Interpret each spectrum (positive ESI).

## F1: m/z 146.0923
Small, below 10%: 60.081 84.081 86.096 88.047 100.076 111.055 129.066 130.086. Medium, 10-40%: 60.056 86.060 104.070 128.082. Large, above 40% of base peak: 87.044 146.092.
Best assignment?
C5H12N3O2+; most likely C5H11N3O2 as [M+H]+. No structure assigned. Class: Carboxylic acids and derivatives. Confidence 0.98. RT 17 s.
Structure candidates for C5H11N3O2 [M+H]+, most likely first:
4-guanidinobutanoic acid, NC(N)=NCCCC(=O)O, p=0.46
4-(hydrazinylmethylideneamino)butanoic acid, NN=CNCCCC(=O)O, p=0.17
something else, p=0.37

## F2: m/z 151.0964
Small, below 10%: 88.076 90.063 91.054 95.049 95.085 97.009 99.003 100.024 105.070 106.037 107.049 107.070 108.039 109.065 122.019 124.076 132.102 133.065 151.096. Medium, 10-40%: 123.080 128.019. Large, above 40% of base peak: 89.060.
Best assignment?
C6H15O4+; most likely C6H14O4 as [M+H]+. No structure assigned. Confidence 0.95. RT 26 s.
Structure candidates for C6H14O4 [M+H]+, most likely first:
Triethylene glycol, OCCOCCOCCO, p=0.31
something else, p=0.69

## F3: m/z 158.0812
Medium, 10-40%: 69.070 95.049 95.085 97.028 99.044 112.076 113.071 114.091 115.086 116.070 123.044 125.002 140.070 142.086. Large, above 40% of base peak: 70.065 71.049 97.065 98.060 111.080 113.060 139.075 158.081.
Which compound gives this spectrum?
C7H12NO3+; most likely C7H11NO3 as [M+H]+. No structure assigned. Confidence 0.75. RT 27 s.

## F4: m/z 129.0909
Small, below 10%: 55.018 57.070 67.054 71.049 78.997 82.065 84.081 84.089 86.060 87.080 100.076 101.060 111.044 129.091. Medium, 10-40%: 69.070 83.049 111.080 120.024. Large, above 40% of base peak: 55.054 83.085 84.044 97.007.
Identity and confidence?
C7H13O2+; most likely C7H12O2 as [M+H]+. No structure assigned. Confidence 0.95. RT 113 s.

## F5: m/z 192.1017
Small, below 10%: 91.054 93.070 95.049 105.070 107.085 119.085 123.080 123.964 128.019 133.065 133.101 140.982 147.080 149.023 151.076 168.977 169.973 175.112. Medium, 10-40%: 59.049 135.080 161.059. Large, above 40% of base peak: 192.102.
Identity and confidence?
The ion is C11H14NO2+. Confidence 1.00. RT 134 s.

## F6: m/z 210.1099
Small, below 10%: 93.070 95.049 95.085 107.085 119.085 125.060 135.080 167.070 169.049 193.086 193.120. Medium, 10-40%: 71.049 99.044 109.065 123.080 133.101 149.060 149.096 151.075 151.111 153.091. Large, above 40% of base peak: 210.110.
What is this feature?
The ion is C9H17NNaO3+. This ion alone may not settle the call. Confidence 0.98. RT 162 s.

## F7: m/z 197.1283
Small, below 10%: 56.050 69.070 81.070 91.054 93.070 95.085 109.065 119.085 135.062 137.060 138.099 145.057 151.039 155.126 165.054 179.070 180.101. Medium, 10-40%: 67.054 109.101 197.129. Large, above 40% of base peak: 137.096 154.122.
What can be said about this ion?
The ion is C10H17N2O2+. Confidence 1.00. RT 169 s.

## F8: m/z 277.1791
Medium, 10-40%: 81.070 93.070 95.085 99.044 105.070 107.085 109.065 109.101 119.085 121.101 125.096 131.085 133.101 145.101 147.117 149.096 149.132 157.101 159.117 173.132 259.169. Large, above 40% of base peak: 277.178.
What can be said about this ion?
Level 3: related to the [M+H-H2O]+ ion of 2-Methyl-6-methylidene-9-propan-2-yl-11-oxatricyclo[6.2.1.01,5]undecan-8-ol, C=C1CC2(O)OC3(CC2C(C)C)C(C)CCC13, with +C2H2O2 (+58.0055 Da). Ion formula C17H25O3+. The scaffold is a hypothesis. RT 262 s.

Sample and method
MS platform: Q Exactive
Run type: pooled QC
Method: C18 positive ESI Q Exactive Plus
Study: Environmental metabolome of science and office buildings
